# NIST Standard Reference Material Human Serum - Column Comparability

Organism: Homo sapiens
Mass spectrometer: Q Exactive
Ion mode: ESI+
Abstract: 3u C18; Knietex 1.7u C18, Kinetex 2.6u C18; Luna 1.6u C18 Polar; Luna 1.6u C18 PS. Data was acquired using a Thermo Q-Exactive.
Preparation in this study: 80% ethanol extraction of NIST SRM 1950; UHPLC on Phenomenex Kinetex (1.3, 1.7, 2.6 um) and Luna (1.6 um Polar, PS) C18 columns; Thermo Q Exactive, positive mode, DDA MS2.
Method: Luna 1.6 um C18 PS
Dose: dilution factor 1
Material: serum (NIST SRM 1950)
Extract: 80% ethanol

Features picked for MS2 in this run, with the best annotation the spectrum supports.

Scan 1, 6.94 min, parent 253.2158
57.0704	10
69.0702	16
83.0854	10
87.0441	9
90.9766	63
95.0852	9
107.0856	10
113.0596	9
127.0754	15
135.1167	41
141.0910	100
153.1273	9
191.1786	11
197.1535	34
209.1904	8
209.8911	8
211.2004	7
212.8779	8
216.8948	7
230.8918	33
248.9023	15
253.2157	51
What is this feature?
The ion is C16H29O2+. Estimated probability 0.97.
Peak formulas, by exact mass: 253.2157: C16H29O2+ precursor; 209.1904: C14H25O+; 197.1535: C12H21O2+; 191.1786: C14H23+; 153.1273: C10H17O+; 141.0910: C8H13O2+; 135.1167: C10H15+; 127.0754: C7H11O2+; 113.0596: C6H9O2+; 107.0856: C8H11+; 95.0852: C7H11+; 87.0441: C4H7O2+; 83.0854: C6H11+; 69.0702: C5H9+; 57.0704: C4H9+

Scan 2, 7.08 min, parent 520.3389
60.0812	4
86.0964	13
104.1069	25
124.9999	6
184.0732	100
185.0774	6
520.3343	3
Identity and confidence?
lysophosphatidylcholine; LPC 18:2; C26H50NO7P; [M+H]+. Double-bond position and branching are not determined.
Peak formulas, by exact mass: 520.3343: C26H51NO7P+ precursor; 184.0732: C5H15NO4P+; 124.9999: C2H6O4P+; 104.1069: C5H14NO+; 86.0964: C5H12N+

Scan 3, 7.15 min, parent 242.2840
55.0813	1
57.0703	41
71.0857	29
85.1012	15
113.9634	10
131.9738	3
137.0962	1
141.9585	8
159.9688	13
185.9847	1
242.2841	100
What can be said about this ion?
The ion is C16H36N+. Class: Organonitrogen compounds. Estimated probability 1.00.
Peak formulas, by exact mass: 242.2841: C16H36N+ precursor; 85.1012: C6H13+; 71.0857: C5H11+; 57.0703: C4H9+
